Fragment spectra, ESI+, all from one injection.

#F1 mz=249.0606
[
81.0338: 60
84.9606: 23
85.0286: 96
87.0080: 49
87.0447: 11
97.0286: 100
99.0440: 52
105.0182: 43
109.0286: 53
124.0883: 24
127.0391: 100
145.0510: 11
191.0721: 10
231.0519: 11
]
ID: Ion formula C9H13O8+; adduct and structure open. Estimated probability 0.97. RT 3.4 min.
Structure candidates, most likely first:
  O=C(O)CC(=O)OCC1OC(O)C(O)C(O)C1O as [M+H-H2O]+ (0.16)
  O=C1CC(=O)OC2C(O)C(O)OC(CO1)C2O as [M+H]+ (0.03)
  other (0.81)
Fragment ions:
  127.0391: C6H7O3+
  109.0286: C6H5O2+
  105.0182: C3H5O4+
  99.0440: C5H7O2+
  97.0286: C5H5O2+
  87.0447: C4H7O2+
  87.0080: C3H3O3+
  85.0286: C4H5O2+
  81.0338: C5H5O+

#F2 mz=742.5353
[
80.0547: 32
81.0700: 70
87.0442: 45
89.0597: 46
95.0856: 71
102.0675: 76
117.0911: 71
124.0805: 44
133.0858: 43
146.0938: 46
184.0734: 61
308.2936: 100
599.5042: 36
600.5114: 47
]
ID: Level 4: C41H77NO8P+. RT 6.2 min.
Fragment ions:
  600.5114: C35H71NO4P+
  599.5042: C39H67O4+
  308.2936: C20H38NO+
  184.0734: C5H15NO4P+
  117.0911: C6H13O2+
  95.0856: C7H11+
  87.0442: C4H7O2+
  81.0700: C6H9+

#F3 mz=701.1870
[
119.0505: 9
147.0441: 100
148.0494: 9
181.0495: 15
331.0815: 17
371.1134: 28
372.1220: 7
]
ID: Level 4: C27H30F2N6O14 | [M+H]+. RT 4.7 min.
Fragment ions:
  181.0495: C9H9O4+
  147.0441: C9H7O2+
  119.0505: C5H8FO2+

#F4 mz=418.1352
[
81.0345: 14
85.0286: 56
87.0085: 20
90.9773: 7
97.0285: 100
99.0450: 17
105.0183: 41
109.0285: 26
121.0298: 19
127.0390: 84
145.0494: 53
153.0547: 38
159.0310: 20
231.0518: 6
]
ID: Ion C17H24NO11+, likely [M+NH4]+ of C17H20O11; structure open. Likely class: Organooxygen compounds. Estimated probability 0.96. RT 2.6 min.
Structure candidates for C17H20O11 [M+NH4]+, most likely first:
  COC(=O)c1ccccc1OC1OC(COC(=O)CC(=O)O)C(O)C(O)C1O (in silico) (0.11)
  other (0.89)
Fragment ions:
  159.0310: C9H5NO2+•
  153.0547: C8H9O3+
  145.0494: C6H9O4+
  127.0390: C6H7O3+
  109.0285: C6H5O2+
  105.0183: C3H5O4+
  99.0450: C5H7O2+
  97.0285: C5H5O2+
  87.0085: C3H3O3+
  85.0286: C4H5O2+
  81.0345: C5H5O+

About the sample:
Sample origin: Zea mays
Instrument: Q-Exactive
Preparation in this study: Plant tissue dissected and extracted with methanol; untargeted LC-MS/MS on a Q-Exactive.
Extract: methanol
Treatment: untreated control
Material: corn plant tissue
Project: Corn-Bacillus Interaction V
Repository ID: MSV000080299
